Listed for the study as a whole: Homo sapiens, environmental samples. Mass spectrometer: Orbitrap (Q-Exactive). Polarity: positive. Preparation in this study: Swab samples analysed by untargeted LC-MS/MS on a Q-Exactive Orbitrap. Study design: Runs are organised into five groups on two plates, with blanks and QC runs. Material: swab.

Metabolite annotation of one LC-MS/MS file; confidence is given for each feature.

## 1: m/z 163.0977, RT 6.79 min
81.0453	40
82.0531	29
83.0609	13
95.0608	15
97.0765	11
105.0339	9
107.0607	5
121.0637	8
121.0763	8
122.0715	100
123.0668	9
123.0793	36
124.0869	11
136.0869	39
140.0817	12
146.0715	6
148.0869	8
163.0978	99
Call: Composition C8H11N4+; not identified further.
Peak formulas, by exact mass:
  m/z 81.0453 C4H5N2+ (loss of C4H6N2)
  m/z 83.0609 C4H7N2+ (loss of C4H4N2)
  m/z 95.0608 C5H7N2+ (loss of C3H4N2)
  m/z 97.0765 C5H9N2+ (loss of C3H2N2)
  m/z 107.0607 C6H7N2+ (loss of C2H4N2)
  m/z 121.0763 C7H9N2+ (loss of CH2N2)
  m/z 122.0715 C6H8N3+ (loss of C2H3N)
  m/z 123.0668 C5H7N4+ (loss of C3H4)
  m/z 123.0793 C6H9N3+•
  m/z 124.0869 C6H10N3+ (loss of C2HN)
  m/z 136.0869 C7H10N3+ (loss of HCN)
  m/z 146.0715 C8H8N3+ (loss of NH3)
  m/z 163.0978 C8H11N4+ (precursor)

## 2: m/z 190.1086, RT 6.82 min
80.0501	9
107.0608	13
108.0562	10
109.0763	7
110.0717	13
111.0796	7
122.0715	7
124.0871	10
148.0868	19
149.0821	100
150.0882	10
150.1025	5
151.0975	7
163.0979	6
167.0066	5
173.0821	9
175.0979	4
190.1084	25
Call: Composition C9H12N5+; not identified further.
Peak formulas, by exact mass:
  m/z 80.0501 C5H6N+
  m/z 107.0608 C6H7N2+ (loss of C3H5N3)
  m/z 108.0562 C5H6N3+ (loss of C4H6N2)
  m/z 109.0763 C6H9N2+ (loss of C3H3N3)
  m/z 110.0717 C5H8N3+ (loss of C4H4N2)
  m/z 122.0715 C6H8N3+ (loss of C3H4N2)
  m/z 124.0871 C6H10N3+ (loss of C3H2N2)
  m/z 148.0868 C8H10N3+ (loss of CH2N2)
  m/z 149.0821 C7H9N4+ (loss of C2H3N)
  m/z 150.1025 C8H12N3+ (loss of CN2)
  m/z 151.0975 C7H11N4+ (loss of C2HN)
  m/z 163.0979 C8H11N4+ (loss of HCN)
  m/z 173.0821 C9H9N4+ (loss of NH3)
  m/z 190.1084 C9H12N5+ (precursor)

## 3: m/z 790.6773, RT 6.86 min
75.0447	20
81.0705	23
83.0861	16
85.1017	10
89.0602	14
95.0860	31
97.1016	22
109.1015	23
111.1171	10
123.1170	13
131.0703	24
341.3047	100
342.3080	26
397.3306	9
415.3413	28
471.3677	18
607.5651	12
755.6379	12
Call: C45H92NO9+; most likely C45H88O9 as [M+NH4]+. No structure assigned.
Peak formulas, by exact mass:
  m/z 75.0447 C3H7O2+
  m/z 81.0705 C6H9+
  m/z 83.0861 C6H11+
  m/z 85.1017 C6H13+
  m/z 95.0860 C7H11+
  m/z 97.1016 C7H13+
  m/z 109.1015 C8H13+
  m/z 111.1171 C8H15+
  m/z 123.1170 C9H15+
  m/z 131.0703 C6H11O3+
  m/z 341.3047 C21H41O3+
  m/z 397.3306 C24H45O4+
  m/z 415.3413 C24H47O5+
  m/z 755.6379 C45H87O8+ (loss of H2O + NH3)

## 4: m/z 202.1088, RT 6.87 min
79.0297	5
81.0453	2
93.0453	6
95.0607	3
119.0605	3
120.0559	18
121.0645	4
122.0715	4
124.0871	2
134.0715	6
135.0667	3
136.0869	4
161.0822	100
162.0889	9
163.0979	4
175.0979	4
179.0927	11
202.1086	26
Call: Composition C10H12N5+; not identified further.
Peak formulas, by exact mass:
  m/z 79.0297 C4H3N2+
  m/z 93.0453 C5H5N2+
  m/z 120.0559 C6H6N3+ (loss of C4H6N2)
  m/z 122.0715 C6H8N3+ (loss of C4H4N2)
  m/z 134.0715 C7H8N3+ (loss of C3H4N2)
  m/z 161.0822 C8H9N4+ (loss of C2H3N)
  m/z 175.0979 C9H11N4+ (loss of HCN)
  m/z 202.1086 C10H12N5+ (precursor)

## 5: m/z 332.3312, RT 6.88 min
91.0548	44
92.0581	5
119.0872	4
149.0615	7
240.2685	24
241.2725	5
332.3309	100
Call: Composition C23H42N+; not identified further.
Peak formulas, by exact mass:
  m/z 91.0548 C7H7+
  m/z 240.2685 C16H34N+ (loss of C7H8)
  m/z 332.3309 C23H42N+ (precursor)

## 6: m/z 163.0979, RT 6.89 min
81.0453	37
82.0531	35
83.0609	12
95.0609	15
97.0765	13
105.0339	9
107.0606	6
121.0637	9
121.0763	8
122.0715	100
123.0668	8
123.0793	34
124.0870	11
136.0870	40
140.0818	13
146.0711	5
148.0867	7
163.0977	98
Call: Composition C8H11N4+; not identified further.
Peak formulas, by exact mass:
  m/z 81.0453 C4H5N2+ (loss of C4H6N2)
  m/z 83.0609 C4H7N2+ (loss of C4H4N2)
  m/z 95.0609 C5H7N2+ (loss of C3H4N2)
  m/z 97.0765 C5H9N2+ (loss of C3H2N2)
  m/z 107.0606 C6H7N2+ (loss of C2H4N2)
  m/z 121.0763 C7H9N2+ (loss of CH2N2)
  m/z 122.0715 C6H8N3+ (loss of C2H3N)
  m/z 123.0668 C5H7N4+ (loss of C3H4)
  m/z 123.0793 C6H9N3+•
  m/z 124.0870 C6H10N3+ (loss of C2HN)
  m/z 136.0870 C7H10N3+ (loss of HCN)
  m/z 146.0711 C8H8N3+ (loss of NH3)
  m/z 163.0977 C8H11N4+ (precursor)

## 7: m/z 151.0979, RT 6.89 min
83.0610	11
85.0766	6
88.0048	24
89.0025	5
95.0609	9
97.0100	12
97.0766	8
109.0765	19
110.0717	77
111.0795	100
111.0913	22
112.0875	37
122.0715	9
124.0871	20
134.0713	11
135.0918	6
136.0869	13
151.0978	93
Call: Composition C7H11N4+; not identified further.
Peak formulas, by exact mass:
  m/z 83.0610 C4H7N2+ (loss of C3H4N2)
  m/z 85.0766 C4H9N2+ (loss of C3H2N2)
  m/z 95.0609 C5H7N2+ (loss of C2H4N2)
  m/z 97.0766 C5H9N2+ (loss of C2H2N2)
  m/z 109.0765 C6H9N2+ (loss of CH2N2)
  m/z 110.0717 C5H8N3+ (loss of C2H3N)
  m/z 111.0913 C6H11N2+ (loss of CN2)
  m/z 112.0875 C5H10N3+ (loss of C2HN)
  m/z 122.0715 C6H8N3+ (loss of CH3N)
  m/z 124.0871 C6H10N3+ (loss of HCN)
  m/z 134.0713 C7H8N3+ (loss of NH3)
  m/z 151.0978 C7H11N4+ (precursor)

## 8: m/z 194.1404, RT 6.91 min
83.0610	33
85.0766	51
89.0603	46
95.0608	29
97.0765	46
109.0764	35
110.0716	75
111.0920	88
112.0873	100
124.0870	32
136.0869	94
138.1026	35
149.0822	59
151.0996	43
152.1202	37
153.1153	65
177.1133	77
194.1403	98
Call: Composition C9H16N5+; not identified further.
Peak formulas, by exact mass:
  m/z 83.0610 C4H7N2+
  m/z 85.0766 C4H9N2+
  m/z 95.0608 C5H7N2+ (loss of C4H9N3)
  m/z 97.0765 C5H9N2+ (loss of C4H7N3)
  m/z 109.0764 C6H9N2+ (loss of C3H7N3)
  m/z 110.0716 C5H8N3+ (loss of C4H8N2)
  m/z 111.0920 C6H11N2+ (loss of C3H5N3)
  m/z 112.0873 C5H10N3+ (loss of C4H6N2)
  m/z 124.0870 C6H10N3+ (loss of C3H6N2)
  m/z 136.0869 C7H10N3+ (loss of C2H6N2)
  m/z 138.1026 C7H12N3+ (loss of C2H4N2)
  m/z 149.0822 C7H9N4+ (loss of C2H7N)
  m/z 194.1403 C9H16N5+ (precursor)

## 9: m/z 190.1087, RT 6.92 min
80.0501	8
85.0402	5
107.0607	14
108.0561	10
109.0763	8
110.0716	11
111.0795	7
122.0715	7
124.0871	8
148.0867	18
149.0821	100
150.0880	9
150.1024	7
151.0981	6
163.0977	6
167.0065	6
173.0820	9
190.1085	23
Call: Composition C9H12N5+; not identified further.
Peak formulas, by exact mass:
  m/z 80.0501 C5H6N+
  m/z 107.0607 C6H7N2+ (loss of C3H5N3)
  m/z 108.0561 C5H6N3+ (loss of C4H6N2)
  m/z 109.0763 C6H9N2+ (loss of C3H3N3)
  m/z 110.0716 C5H8N3+ (loss of C4H4N2)
  m/z 122.0715 C6H8N3+ (loss of C3H4N2)
  m/z 124.0871 C6H10N3+ (loss of C3H2N2)
  m/z 148.0867 C8H10N3+ (loss of CH2N2)
  m/z 149.0821 C7H9N4+ (loss of C2H3N)
  m/z 150.1024 C8H12N3+ (loss of CN2)
  m/z 151.0981 C7H11N4+ (loss of C2HN)
  m/z 163.0977 C8H11N4+ (loss of HCN)
  m/z 173.0820 C9H9N4+ (loss of NH3)
  m/z 190.1085 C9H12N5+ (precursor)

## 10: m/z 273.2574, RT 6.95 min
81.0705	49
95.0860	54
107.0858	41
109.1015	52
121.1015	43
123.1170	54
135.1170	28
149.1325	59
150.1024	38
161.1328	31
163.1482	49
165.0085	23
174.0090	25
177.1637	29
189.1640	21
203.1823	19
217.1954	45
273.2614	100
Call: No annotation.

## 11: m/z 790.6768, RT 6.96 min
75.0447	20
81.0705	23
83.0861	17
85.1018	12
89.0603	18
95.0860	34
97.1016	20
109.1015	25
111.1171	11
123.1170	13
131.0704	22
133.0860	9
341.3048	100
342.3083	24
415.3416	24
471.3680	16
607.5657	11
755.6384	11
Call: C45H92NO9+; most likely C45H88O9 as [M+NH4]+. No structure assigned.
Peak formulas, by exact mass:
  m/z 75.0447 C3H7O2+
  m/z 81.0705 C6H9+
  m/z 83.0861 C6H11+
  m/z 85.1018 C6H13+
  m/z 95.0860 C7H11+
  m/z 97.1016 C7H13+
  m/z 109.1015 C8H13+
  m/z 111.1171 C8H15+
  m/z 123.1170 C9H15+
  m/z 131.0704 C6H11O3+
  m/z 341.3048 C21H41O3+
  m/z 415.3416 C24H47O5+
  m/z 755.6384 C45H87O8+ (loss of H2O + NH3)

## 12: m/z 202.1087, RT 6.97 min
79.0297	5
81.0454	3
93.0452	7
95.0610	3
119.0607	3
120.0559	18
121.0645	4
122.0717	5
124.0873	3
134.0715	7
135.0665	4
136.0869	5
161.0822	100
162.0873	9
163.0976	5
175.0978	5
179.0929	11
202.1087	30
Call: Composition C10H12N5+; not identified further.
Peak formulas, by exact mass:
  m/z 79.0297 C4H3N2+
  m/z 93.0452 C5H5N2+
  m/z 120.0559 C6H6N3+ (loss of C4H6N2)
  m/z 122.0717 C6H8N3+ (loss of C4H4N2)
  m/z 134.0715 C7H8N3+ (loss of C3H4N2)
  m/z 135.0665 C6H7N4+ (loss of C4H5N)
  m/z 136.0869 C7H10N3+ (loss of C3H2N2)
  m/z 161.0822 C8H9N4+ (loss of C2H3N)
  m/z 163.0976 C8H11N4+ (loss of C2HN)
  m/z 175.0978 C9H11N4+ (loss of HCN)
  m/z 202.1087 C10H12N5+ (precursor)

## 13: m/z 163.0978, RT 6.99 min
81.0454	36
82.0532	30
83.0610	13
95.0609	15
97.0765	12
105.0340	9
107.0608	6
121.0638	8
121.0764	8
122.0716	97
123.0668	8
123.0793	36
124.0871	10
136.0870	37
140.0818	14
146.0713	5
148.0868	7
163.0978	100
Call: Composition C8H11N4+; not identified further.
Peak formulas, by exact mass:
  m/z 81.0454 C4H5N2+ (loss of C4H6N2)
  m/z 83.0610 C4H7N2+ (loss of C4H4N2)
  m/z 95.0609 C5H7N2+ (loss of C3H4N2)
  m/z 97.0765 C5H9N2+ (loss of C3H2N2)
  m/z 107.0608 C6H7N2+ (loss of C2H4N2)
  m/z 121.0764 C7H9N2+ (loss of CH2N2)
  m/z 122.0716 C6H8N3+ (loss of C2H3N)
  m/z 123.0668 C5H7N4+ (loss of C3H4)
  m/z 123.0793 C6H9N3+•
  m/z 124.0871 C6H10N3+ (loss of C2HN)
  m/z 136.0870 C7H10N3+ (loss of HCN)
  m/z 146.0713 C8H8N3+ (loss of NH3)
  m/z 163.0978 C8H11N4+ (precursor)

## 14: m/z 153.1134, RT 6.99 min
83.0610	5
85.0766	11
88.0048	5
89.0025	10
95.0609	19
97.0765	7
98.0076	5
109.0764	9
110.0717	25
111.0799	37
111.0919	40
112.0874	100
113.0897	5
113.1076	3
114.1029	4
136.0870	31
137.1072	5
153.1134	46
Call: Composition C7H13N4+; not identified further.
Peak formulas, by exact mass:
  m/z 83.0610 C4H7N2+ (loss of C3H6N2)
  m/z 85.0766 C4H9N2+ (loss of C3H4N2)
  m/z 95.0609 C5H7N2+ (loss of C2H6N2)
  m/z 97.0765 C5H9N2+ (loss of C2H4N2)
  m/z 109.0764 C6H9N2+ (loss of CH4N2)
  m/z 110.0717 C5H8N3+ (loss of C2H5N)
  m/z 111.0919 C6H11N2+ (loss of CH2N2)
  m/z 112.0874 C5H10N3+ (loss of C2H3N)
  m/z 114.1029 C5H12N3+ (loss of C2HN)
  m/z 136.0870 C7H10N3+ (loss of NH3)
  m/z 153.1134 C7H13N4+ (precursor)

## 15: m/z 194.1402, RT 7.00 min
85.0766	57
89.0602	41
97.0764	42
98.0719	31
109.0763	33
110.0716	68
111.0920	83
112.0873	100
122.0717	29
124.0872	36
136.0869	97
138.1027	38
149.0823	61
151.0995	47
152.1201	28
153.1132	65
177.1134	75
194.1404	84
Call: Composition C9H16N5+; not identified further.
Peak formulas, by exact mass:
  m/z 85.0766 C4H9N2+
  m/z 97.0764 C5H9N2+ (loss of C4H7N3)
  m/z 98.0719 C4H8N3+ (loss of C5H8N2)
  m/z 109.0763 C6H9N2+ (loss of C3H7N3)
  m/z 110.0716 C5H8N3+ (loss of C4H8N2)
  m/z 111.0920 C6H11N2+ (loss of C3H5N3)
  m/z 112.0873 C5H10N3+ (loss of C4H6N2)
  m/z 122.0717 C6H8N3+ (loss of C3H8N2)
  m/z 124.0872 C6H10N3+ (loss of C3H6N2)
  m/z 136.0869 C7H10N3+ (loss of C2H6N2)
  m/z 138.1027 C7H12N3+ (loss of C2H4N2)
  m/z 149.0823 C7H9N4+ (loss of C2H7N)
  m/z 153.1132 C7H13N4+ (loss of C2H3N)
  m/z 194.1404 C9H16N5+ (precursor)

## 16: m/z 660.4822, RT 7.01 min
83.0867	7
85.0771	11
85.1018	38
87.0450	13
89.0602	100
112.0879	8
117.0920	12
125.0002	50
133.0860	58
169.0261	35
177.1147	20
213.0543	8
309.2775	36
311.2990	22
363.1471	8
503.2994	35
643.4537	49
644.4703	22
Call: C32H71NO10P+; most likely C32H67O10P as [M+NH4]+. No structure assigned.
Candidates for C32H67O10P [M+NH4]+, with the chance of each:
  0.38 bis[2-[2-(2-decoxyethoxy)ethoxy]ethyl] hydrogen phosphate, CCCCCCCCCCOCCOCCOCCOP(=O)(O)OCCOCCOCCOCCCCCCCCCC
  0.62 other
Peak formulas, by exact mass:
  m/z 85.1018 C6H13+
  m/z 87.0450 C4H7O2+
  m/z 89.0602 C4H9O2+
  m/z 117.0920 C6H13O2+
  m/z 125.0002 C2H6O4P+
  m/z 169.0261 C4H10O5P+
  m/z 309.2775 C20H37O2+
  m/z 503.2994 C22H48O10P+
  m/z 643.4537 C32H68O10P+ (loss of NH3)

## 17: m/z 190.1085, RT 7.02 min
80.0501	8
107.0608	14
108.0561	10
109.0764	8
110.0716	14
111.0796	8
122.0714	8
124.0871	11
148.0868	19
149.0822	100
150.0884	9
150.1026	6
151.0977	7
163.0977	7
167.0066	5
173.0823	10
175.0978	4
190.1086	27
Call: Composition C9H12N5+; not identified further.
Peak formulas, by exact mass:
  m/z 80.0501 C5H6N+
  m/z 107.0608 C6H7N2+ (loss of C3H5N3)
  m/z 108.0561 C5H6N3+ (loss of C4H6N2)
  m/z 109.0764 C6H9N2+ (loss of C3H3N3)
  m/z 110.0716 C5H8N3+ (loss of C4H4N2)
  m/z 122.0714 C6H8N3+ (loss of C3H4N2)
  m/z 124.0871 C6H10N3+ (loss of C3H2N2)
  m/z 148.0868 C8H10N3+ (loss of CH2N2)
  m/z 149.0822 C7H9N4+ (loss of C2H3N)
  m/z 150.1026 C8H12N3+ (loss of CN2)
  m/z 151.0977 C7H11N4+ (loss of C2HN)
  m/z 163.0977 C8H11N4+ (loss of HCN)
  m/z 173.0823 C9H9N4+ (loss of NH3)
  m/z 190.1086 C9H12N5+ (precursor)

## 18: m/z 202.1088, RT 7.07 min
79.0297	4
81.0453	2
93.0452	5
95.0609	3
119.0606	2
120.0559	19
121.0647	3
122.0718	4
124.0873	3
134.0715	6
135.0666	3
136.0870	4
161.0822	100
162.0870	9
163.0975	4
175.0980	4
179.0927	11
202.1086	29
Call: Composition C10H12N5+; not identified further.
Peak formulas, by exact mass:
  m/z 79.0297 C4H3N2+
  m/z 93.0452 C5H5N2+
  m/z 120.0559 C6H6N3+ (loss of C4H6N2)
  m/z 122.0718 C6H8N3+ (loss of C4H4N2)
  m/z 134.0715 C7H8N3+ (loss of C3H4N2)
  m/z 136.0870 C7H10N3+ (loss of C3H2N2)
  m/z 161.0822 C8H9N4+ (loss of C2H3N)
  m/z 202.1086 C10H12N5+ (precursor)

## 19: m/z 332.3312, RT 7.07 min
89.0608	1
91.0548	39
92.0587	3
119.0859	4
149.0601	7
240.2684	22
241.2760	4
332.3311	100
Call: Composition C23H42N+; not identified further.
Peak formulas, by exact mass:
  m/z 91.0548 C7H7+
  m/z 119.0859 C9H11+
  m/z 240.2684 C16H34N+ (loss of C7H8)
  m/z 332.3311 C23H42N+ (precursor)

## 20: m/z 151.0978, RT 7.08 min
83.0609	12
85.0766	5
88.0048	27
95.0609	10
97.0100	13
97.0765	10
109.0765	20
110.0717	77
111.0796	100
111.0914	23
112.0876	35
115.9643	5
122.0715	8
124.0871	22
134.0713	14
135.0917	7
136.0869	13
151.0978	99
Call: Composition C7H11N4+; not identified further.
Peak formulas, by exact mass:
  m/z 83.0609 C4H7N2+ (loss of C3H4N2)
  m/z 85.0766 C4H9N2+ (loss of C3H2N2)
  m/z 95.0609 C5H7N2+ (loss of C2H4N2)
  m/z 97.0765 C5H9N2+ (loss of C2H2N2)
  m/z 109.0765 C6H9N2+ (loss of CH2N2)
  m/z 110.0717 C5H8N3+ (loss of C2H3N)
  m/z 111.0914 C6H11N2+ (loss of CN2)
  m/z 112.0876 C5H10N3+ (loss of C2HN)
  m/z 122.0715 C6H8N3+ (loss of CH3N)
  m/z 124.0871 C6H10N3+ (loss of HCN)
  m/z 134.0713 C7H8N3+ (loss of NH3)
  m/z 151.0978 C7H11N4+ (precursor)

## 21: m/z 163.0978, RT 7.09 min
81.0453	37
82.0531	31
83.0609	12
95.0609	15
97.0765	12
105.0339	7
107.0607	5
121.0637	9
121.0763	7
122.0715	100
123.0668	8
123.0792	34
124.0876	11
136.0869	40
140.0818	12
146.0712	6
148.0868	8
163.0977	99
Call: Composition C8H11N4+; not identified further.
Peak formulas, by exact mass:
  m/z 81.0453 C4H5N2+ (loss of C4H6N2)
  m/z 83.0609 C4H7N2+ (loss of C4H4N2)
  m/z 95.0609 C5H7N2+ (loss of C3H4N2)
  m/z 97.0765 C5H9N2+ (loss of C3H2N2)
  m/z 107.0607 C6H7N2+ (loss of C2H4N2)
  m/z 121.0763 C7H9N2+ (loss of CH2N2)
  m/z 122.0715 C6H8N3+ (loss of C2H3N)
  m/z 123.0668 C5H7N4+ (loss of C3H4)
  m/z 123.0792 C6H9N3+•
  m/z 124.0876 C6H10N3+ (loss of C2HN)
  m/z 136.0869 C7H10N3+ (loss of HCN)
  m/z 146.0712 C8H8N3+ (loss of NH3)
  m/z 163.0977 C8H11N4+ (precursor)

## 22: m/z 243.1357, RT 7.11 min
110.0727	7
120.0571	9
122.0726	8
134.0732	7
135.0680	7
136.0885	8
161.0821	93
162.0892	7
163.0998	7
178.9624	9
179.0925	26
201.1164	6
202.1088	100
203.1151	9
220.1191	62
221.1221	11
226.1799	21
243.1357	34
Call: Composition C12H15N6+; not identified further. Another ion of the same compound would help confirm this.
Peak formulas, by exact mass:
  m/z 161.0821 C8H9N4+ (loss of C4H6N2)
  m/z 202.1088 C10H12N5+ (loss of C2H3N)
  m/z 243.1357 C12H15N6+ (precursor)

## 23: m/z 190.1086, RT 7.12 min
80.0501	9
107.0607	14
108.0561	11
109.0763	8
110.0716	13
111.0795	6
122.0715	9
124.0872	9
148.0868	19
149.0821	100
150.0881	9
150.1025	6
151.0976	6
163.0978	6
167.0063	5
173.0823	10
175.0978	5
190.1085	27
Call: Composition C9H12N5+; not identified further.
Peak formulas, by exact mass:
  m/z 80.0501 C5H6N+
  m/z 107.0607 C6H7N2+ (loss of C3H5N3)
  m/z 108.0561 C5H6N3+ (loss of C4H6N2)
  m/z 109.0763 C6H9N2+ (loss of C3H3N3)
  m/z 110.0716 C5H8N3+ (loss of C4H4N2)
  m/z 122.0715 C6H8N3+ (loss of C3H4N2)
  m/z 124.0872 C6H10N3+ (loss of C3H2N2)
  m/z 148.0868 C8H10N3+ (loss of CH2N2)
  m/z 149.0821 C7H9N4+ (loss of C2H3N)
  m/z 150.1025 C8H12N3+ (loss of CN2)
  m/z 151.0976 C7H11N4+ (loss of C2HN)
  m/z 163.0978 C8H11N4+ (loss of HCN)
  m/z 173.0823 C9H9N4+ (loss of NH3)
  m/z 190.1085 C9H12N5+ (precursor)

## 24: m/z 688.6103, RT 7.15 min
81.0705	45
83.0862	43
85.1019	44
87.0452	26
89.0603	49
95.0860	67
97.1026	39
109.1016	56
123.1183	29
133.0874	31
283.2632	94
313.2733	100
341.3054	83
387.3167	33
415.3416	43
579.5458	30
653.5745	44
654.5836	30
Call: Composition C40H82NO7+; not identified further. Likely class: Glycerolipids.
Peak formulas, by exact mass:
  m/z 81.0705 C6H9+
  m/z 83.0862 C6H11+
  m/z 85.1019 C6H13+
  m/z 95.0860 C7H11+
  m/z 109.1016 C8H13+
  m/z 283.2632 C18H35O2+
  m/z 313.2733 C19H37O3+
  m/z 341.3054 C21H41O3+
  m/z 415.3416 C24H47O5+
  m/z 653.5745 C40H77O6+ (loss of H2O + NH3)

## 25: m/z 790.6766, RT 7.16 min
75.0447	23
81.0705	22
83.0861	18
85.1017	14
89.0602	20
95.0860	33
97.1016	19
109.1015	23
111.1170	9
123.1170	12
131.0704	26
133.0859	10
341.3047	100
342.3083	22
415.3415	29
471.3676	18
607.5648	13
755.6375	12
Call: C45H92NO9+; most likely C45H88O9 as [M+NH4]+. No structure assigned.
Peak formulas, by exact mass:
  m/z 75.0447 C3H7O2+
  m/z 81.0705 C6H9+
  m/z 83.0861 C6H11+
  m/z 85.1017 C6H13+
  m/z 95.0860 C7H11+
  m/z 97.1016 C7H13+
  m/z 109.1015 C8H13+
  m/z 111.1170 C8H15+
  m/z 123.1170 C9H15+
  m/z 131.0704 C6H11O3+
  m/z 341.3047 C21H41O3+
  m/z 415.3415 C24H47O5+
  m/z 755.6375 C45H87O8+ (loss of H2O + NH3)

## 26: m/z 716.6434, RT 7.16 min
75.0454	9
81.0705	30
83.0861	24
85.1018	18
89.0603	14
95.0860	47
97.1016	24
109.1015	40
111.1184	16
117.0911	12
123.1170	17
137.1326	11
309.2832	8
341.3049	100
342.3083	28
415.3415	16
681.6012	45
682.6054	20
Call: Tentative composition C42H86NO7+.
Peak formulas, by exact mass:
  m/z 81.0705 C6H9+
  m/z 83.0861 C6H11+
  m/z 85.1018 C6H13+
  m/z 95.0860 C7H11+
  m/z 97.1016 C7H13+
  m/z 109.1015 C8H13+
  m/z 117.0911 C6H13O2+
  m/z 123.1170 C9H15+
  m/z 137.1326 C10H17+
  m/z 341.3049 C21H41O3+
  m/z 415.3415 C24H47O5+
  m/z 681.6012 C42H81O6+ (loss of H2O + NH3)

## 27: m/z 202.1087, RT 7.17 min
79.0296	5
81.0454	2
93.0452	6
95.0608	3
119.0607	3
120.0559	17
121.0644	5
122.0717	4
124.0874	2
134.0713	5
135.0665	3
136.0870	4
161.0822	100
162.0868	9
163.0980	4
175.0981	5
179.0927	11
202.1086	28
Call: Composition C10H12N5+; not identified further.
Peak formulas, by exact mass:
  m/z 79.0296 C4H3N2+
  m/z 93.0452 C5H5N2+
  m/z 120.0559 C6H6N3+ (loss of C4H6N2)
  m/z 122.0717 C6H8N3+ (loss of C4H4N2)
  m/z 134.0713 C7H8N3+ (loss of C3H4N2)
  m/z 161.0822 C8H9N4+ (loss of C2H3N)
  m/z 175.0981 C9H11N4+ (loss of HCN)
  m/z 202.1086 C10H12N5+ (precursor)

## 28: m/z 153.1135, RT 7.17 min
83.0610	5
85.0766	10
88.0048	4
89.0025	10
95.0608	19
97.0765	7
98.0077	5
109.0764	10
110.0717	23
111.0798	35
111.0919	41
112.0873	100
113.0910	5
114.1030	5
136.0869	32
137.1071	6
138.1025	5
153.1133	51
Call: Composition C7H13N4+; not identified further.
Peak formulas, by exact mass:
  m/z 83.0610 C4H7N2+ (loss of C3H6N2)
  m/z 85.0766 C4H9N2+ (loss of C3H4N2)
  m/z 95.0608 C5H7N2+ (loss of C2H6N2)
  m/z 97.0765 C5H9N2+ (loss of C2H4N2)
  m/z 109.0764 C6H9N2+ (loss of CH4N2)
  m/z 110.0717 C5H8N3+ (loss of C2H5N)
  m/z 111.0919 C6H11N2+ (loss of CH2N2)
  m/z 112.0873 C5H10N3+ (loss of C2H3N)
  m/z 114.1030 C5H12N3+ (loss of C2HN)
  m/z 136.0869 C7H10N3+ (loss of NH3)
  m/z 153.1133 C7H13N4+ (precursor)

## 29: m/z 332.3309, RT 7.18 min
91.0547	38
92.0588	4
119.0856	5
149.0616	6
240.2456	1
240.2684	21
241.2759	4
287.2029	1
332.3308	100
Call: Composition C23H42N+; not identified further.
Peak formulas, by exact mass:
  m/z 91.0547 C7H7+
  m/z 119.0856 C9H11+
  m/z 240.2684 C16H34N+ (loss of C7H8)
  m/z 332.3308 C23H42N+ (precursor)
